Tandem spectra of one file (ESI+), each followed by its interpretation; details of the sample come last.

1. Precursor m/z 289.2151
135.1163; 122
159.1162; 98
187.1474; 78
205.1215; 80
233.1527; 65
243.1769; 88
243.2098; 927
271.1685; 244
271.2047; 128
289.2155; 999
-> The ion is C19H29O2+. Elutes at 9.1 min.
Assigned peaks: 135.1163 C10H15+; 159.1162 C12H15+; 187.1474 C14H19+; 205.1215 C13H17O2+; 233.1527 C15H21O2+; 243.2098 C18H27+; 271.2047 C19H27O+; 289.2155 precursor

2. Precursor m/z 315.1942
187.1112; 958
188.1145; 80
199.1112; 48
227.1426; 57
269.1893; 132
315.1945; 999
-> Level 2: 1,4a-dimethyl-9-oxo-7-propan-2-yl-3,4,10,10a-tetrahydro-2H-phenanthrene-1-carboxylic acid | C20H26O3 | [M+H]+ | CC(C)c1ccc2c(c1)C(=O)CC1C(C)(C(=O)O)CCCC21C. (Lipids and lipid-like molecules / Prenol lipids). Elutes at 9.1 min.
Assigned peaks: 187.1112 C13H15O+; 199.1112 C14H15O+; 227.1426 C16H19O+; 269.1893 C19H25O+; 315.1945 precursor

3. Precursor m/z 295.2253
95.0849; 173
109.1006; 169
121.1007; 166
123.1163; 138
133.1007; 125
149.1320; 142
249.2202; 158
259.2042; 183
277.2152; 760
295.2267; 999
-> C18H31O3+; most likely C18H30O3 as [M+H]+. No structure assigned. Elutes at 9.2 min.
Candidates for C18H30O3 [M+H]+, with the chance of each: 13-(3-oxocyclopenten-1-yl)tridecanoic acid, O=C(O)CCCCCCCCCCCCC1=CC(=O)CC1 8%; CCCCCC1=C(CCCCCCCC(=O)O)CCC1=O (in silico) 4%; 8-((1R,5S)-2-oxo-5-pentylcyclopent-3-en-1-yl)octanoic acid, CCCCCC1C=CC(=O)C1CCCCCCCC(=O)O 4%; none of these 84%
Assigned peaks: 95.0849 C7H11+; 109.1006 C8H13+; 121.1007 C9H13+; 123.1163 C9H15+; 133.1007 C10H13+; 149.1320 C11H17+; 249.2202 C17H29O+; 259.2042 C18H27O+; 277.2152 C18H29O2+; 295.2267 precursor

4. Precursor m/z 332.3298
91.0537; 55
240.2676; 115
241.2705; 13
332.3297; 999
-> Benzyl-dimethyl-tetradecylammonium, CCCCCCCCCCCCCC[N+](C)(C)Cc1ccccc1 or a close isomer (C23H42N, [M]+). Class: Benzene and substituted derivatives. Elutes at 9.3 min.
Candidates for C23H42N [M]+, with the chance of each: Benzyl-dimethyl-tetradecylammonium, CCCCCCCCCCCCCC[N+](C)(C)Cc1ccccc1 97%; none of these 3%
Assigned peaks: 91.0537 C7H7+; 240.2676 C16H34N+; 332.3297 precursor

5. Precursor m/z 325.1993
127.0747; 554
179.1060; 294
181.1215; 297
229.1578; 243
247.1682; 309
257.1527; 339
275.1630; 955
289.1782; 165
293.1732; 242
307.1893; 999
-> The ion is C18H29O5+. Elutes at 9.3 min.
Assigned peaks: 127.0747 C7H11O2+; 179.1060 C11H15O2+; 181.1215 C11H17O2+; 229.1578 C16H21O+; 247.1682 C16H23O2+; 257.1527 C17H21O2+; 275.1630 C17H23O3+; 289.1782 C18H25O3+; 293.1732 C17H25O4+; 307.1893 C18H27O4+

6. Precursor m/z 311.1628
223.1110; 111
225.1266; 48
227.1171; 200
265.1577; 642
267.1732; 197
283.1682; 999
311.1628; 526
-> The ion is C20H23O3+. Elutes at 9.4 min.
Assigned peaks: 223.1110 C16H15O+; 225.1266 C16H17O+; 265.1577 C19H21O+; 267.1732 C19H23O+; 283.1682 C19H23O2+; 311.1628 precursor

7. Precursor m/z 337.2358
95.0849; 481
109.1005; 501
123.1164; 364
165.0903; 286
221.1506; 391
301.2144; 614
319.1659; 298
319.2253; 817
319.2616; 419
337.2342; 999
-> The ion is C20H33O4+. Elutes at 9.4 min.
Assigned peaks: 95.0849 C7H11+; 109.1005 C8H13+; 123.1164 C9H15+; 165.0903 C10H13O2+; 301.2144 C20H29O2+; 319.2253 C20H31O3+; 337.2342 precursor

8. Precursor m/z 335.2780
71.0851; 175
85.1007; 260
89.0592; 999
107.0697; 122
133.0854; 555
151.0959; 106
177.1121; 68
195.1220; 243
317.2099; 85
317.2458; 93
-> C18H39O5+; most likely C18H38O5 as [M+H]+. No structure assigned. Class: Organooxygen compounds. Elutes at 9.5 min.
Candidates for C18H38O5 [M+H]+, with the chance of each: 2-[2-[2-(2-decoxyethoxy)ethoxy]ethoxy]ethanol, CCCCCCCCCCOCCOCCOCCOCCO 30%; 2-[2-[2-[2-(3-methylnonoxy)ethoxy]ethoxy]ethoxy]ethanol, CCCCCCC(C)CCOCCOCCOCCOCCO 7%; 2-[2-[2-[2-(8-methylnonoxy)ethoxy]ethoxy]ethoxy]ethanol, CC(C)CCCCCCCOCCOCCOCCOCCO 6%; 2-[2-[2-[2-(7-methylnonoxy)ethoxy]ethoxy]ethoxy]ethanol, CCC(C)CCCCCCOCCOCCOCCOCCO 3%; none of these 54%
Assigned peaks: 71.0851 C5H11+; 85.1007 C6H13+; 107.0697 C4H11O3+; 151.0959 C6H15O4+; 195.1220 C8H19O5+

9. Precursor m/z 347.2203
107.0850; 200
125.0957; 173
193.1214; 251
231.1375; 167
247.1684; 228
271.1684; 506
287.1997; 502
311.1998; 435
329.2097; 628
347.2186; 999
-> The ion is C21H31O4+. Elutes at 9.5 min.
Assigned peaks: 107.0850 C8H11+; 125.0957 C8H13O+; 193.1214 C12H17O2+; 231.1375 C15H19O2+; 247.1684 C16H23O2+; 271.1684 C18H23O2+; 287.1997 C19H27O2+; 311.1998 C21H27O2+; 329.2097 C21H29O3+; 347.2186 precursor

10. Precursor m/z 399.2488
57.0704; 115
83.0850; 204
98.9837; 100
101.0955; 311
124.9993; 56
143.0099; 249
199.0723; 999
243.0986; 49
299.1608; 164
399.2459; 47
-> Putatively Tri(butoxyethyl)phosphate (C18H39O7P, [M+H]+): CCCCOCCOP(=O)(OCCOCCCC)OCCOCCCC. (Organic acids and derivatives / Organic phosphoric acids and derivatives). Elutes at 9.6 min.
Assigned peaks: 57.0704 C4H9+; 83.0850 C6H11+; 98.9837 H4O4P+; 101.0955 C6H13O+; 124.9993 C2H6O4P+; 143.0099 C2H8O5P+; 199.0723 C6H16O5P+; 243.0986 C8H20O6P+; 299.1608 C12H28O6P+; 399.2459 precursor

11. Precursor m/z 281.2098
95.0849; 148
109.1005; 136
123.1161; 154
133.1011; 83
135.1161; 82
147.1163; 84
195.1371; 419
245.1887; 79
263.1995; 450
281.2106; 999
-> The ion is C17H29O3+. Elutes at 9.6 min.
Assigned peaks: 95.0849 C7H11+; 109.1005 C8H13+; 123.1161 C9H15+; 133.1011 C10H13+; 135.1161 C10H15+; 147.1163 C11H15+; 195.1371 C12H19O2+; 245.1887 C17H25O+; 263.1995 C17H27O2+; 281.2106 precursor

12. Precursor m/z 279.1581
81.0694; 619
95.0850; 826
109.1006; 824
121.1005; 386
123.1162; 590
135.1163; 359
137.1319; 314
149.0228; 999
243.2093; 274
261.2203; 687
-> C16H23O4+; most likely C16H22O4 as [M+H]+. No structure assigned. Elutes at 9.7 min.
Assigned peaks: 81.0694 C6H9+; 95.0850 C7H11+; 109.1006 C8H13+; 121.1005 C9H13+; 123.1162 C9H15+; 135.1163 C10H15+; 137.1319 C10H17+; 149.0228 C8H5O3+

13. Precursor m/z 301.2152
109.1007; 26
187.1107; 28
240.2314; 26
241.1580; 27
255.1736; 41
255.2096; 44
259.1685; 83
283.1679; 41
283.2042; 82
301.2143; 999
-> The ion is C20H29O2+. Elutes at 9.8 min.
Assigned peaks: 109.1007 C8H13+; 187.1107 C13H15O+; 241.1580 C17H21O+; 255.1736 C18H23O+; 255.2096 C19H27+; 259.1685 C17H23O2+; 283.2042 C20H27O+; 301.2143 precursor

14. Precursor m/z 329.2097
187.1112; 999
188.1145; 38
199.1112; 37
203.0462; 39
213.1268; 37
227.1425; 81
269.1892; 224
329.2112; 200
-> The ion is C21H29O3+. Class: Prenol lipids. Elutes at 10.0 min.
Assigned peaks: 187.1112 C13H15O+; 227.1425 C16H19O+; 269.1892 C19H25O+; 329.2112 precursor

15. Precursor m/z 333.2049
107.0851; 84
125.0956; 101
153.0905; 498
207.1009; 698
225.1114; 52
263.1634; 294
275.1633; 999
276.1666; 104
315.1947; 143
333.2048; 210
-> The ion is C20H29O4+. Class: Benzopyrans. Elutes at 10.1 min.
Assigned peaks: 107.0851 C8H11+; 125.0956 C8H13O+; 153.0905 C9H13O2+; 207.1009 C12H15O3+; 225.1114 C12H17O4+; 263.1634 C16H23O3+; 275.1633 C17H23O3+; 315.1947 C20H27O3+; 333.2048 precursor

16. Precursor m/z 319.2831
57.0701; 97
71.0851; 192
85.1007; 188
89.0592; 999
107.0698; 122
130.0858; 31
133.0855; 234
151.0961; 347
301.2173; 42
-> [M+H]+, C18H38O4, CCCCCCCCCCCCOCCOCCOCCO, Triethylene Glycol Monododecyl Ether [level 2] Chain isomers are possible. Elutes at 10.2 min.
Assigned peaks: 57.0701 C4H9+; 71.0851 C5H11+; 85.1007 C6H13+; 107.0698 C4H11O3+; 151.0961 C6H15O4+

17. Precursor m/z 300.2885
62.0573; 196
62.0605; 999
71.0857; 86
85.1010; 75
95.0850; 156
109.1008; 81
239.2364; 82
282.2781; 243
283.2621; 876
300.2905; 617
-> Fragments are those of a N-acylethanolamine. Mass fits NAE 16:0, C18H37NO2, as [M+H]+. Elutes at 10.2 min.
Assigned peaks: 62.0605 C2H8NO+; 71.0857 C5H11+; 85.1010 C6H13+; 95.0850 C7H11+; 109.1008 C8H13+; 239.2364 C16H31O+; 282.2781 C18H36NO+; 283.2621 C18H35O2+; 300.2905 precursor

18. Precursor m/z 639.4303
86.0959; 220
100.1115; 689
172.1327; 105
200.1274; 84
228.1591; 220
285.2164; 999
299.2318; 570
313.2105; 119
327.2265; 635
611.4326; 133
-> C33H59N4O8+; most likely C33H58N4O8 as [M+H]+. No structure assigned. Class: Peptidomimetics. Elutes at 10.3 min.
Candidates for C33H58N4O8 [M+H]+, with the chance of each: Sporidesmolide-I, CC(C)CC1N=C(O)C(C(C)C)N=C(O)C(C(C)C)OC(=O)C(CC(C)C)N(C)C(=O)C(C(C)C)N=C(O)C(C(C)C)OC1=O 30%; CC(C)CC1NC(=O)C(C(C)C)NC(=O)CC(C)COC(=O)C(CC(C)C)N(C)C(=O)C(C(C)C)NC(=O)C(C(C)C)OC1=O 15%; none of these 55%
Assigned peaks: 86.0959 C5H12N+; 100.1115 C6H14N+; 172.1327 C9H18NO2+; 200.1274 C10H18NO3+; 228.1591 C12H22NO3+; 285.2164 C15H29N2O3+; 299.2318 C16H31N2O3+; 313.2105 C16H29N2O4+; 327.2265 C17H31N2O4+

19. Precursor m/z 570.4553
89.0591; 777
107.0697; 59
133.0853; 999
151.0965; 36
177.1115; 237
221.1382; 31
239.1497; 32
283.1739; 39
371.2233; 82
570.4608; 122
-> C29H64NO9+; most likely C29H60O9 as [M+NH4]+. No structure assigned. Class: Organooxygen compounds. Elutes at 10.3 min.
Candidates for C29H60O9 [M+NH4]+, with the chance of each: CCCCCCCCCCCC(C)OCCOCCOCCOCCOCCOCCOCCOCCO 26%; CCCCCCCCCCCCCOCCOCCOCCOCCOCCOCCOCCOCCO 14%; CCCCCCCCCCC(CC)OCCOCCOCCOCCOCCOCCOCCOCCO (in silico) 4%; CCCCCCC(CCCCCC)OCCOCCOCCOCCOCCOCCOCCOCCO (in silico) 3%; none of these 53%
Assigned peaks: 89.0591 C4H9O2+; 107.0697 C4H11O3+; 133.0853 C6H13O3+; 177.1115 C8H17O4+; 570.4608 precursor

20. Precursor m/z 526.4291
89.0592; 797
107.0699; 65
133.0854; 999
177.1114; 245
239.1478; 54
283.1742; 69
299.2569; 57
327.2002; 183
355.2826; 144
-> C27H60NO8+; most likely C27H56O8 as [M+NH4]+. No structure assigned. Class: Organooxygen compounds. Elutes at 10.4 min.
Candidates for C27H56O8 [M+NH4]+, with the chance of each: CCCCCCCCCCCCCOCCOCCOCCOCCOCCOCCOCCO 19%; CCCCCCCCCCCC(C)OCCOCCOCCOCCOCCOCCOCCO (in silico) 10%; none of these 71%
Assigned peaks: 107.0699 C4H11O3+; 239.1478 C10H23O6+; 283.1742 C12H27O7+; 327.2002 C14H31O8+

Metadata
Source given for the study: environmental samples
MS platform: LTQ Orbitrap Elite
Material: sea spray aerosol on filter
Dataset: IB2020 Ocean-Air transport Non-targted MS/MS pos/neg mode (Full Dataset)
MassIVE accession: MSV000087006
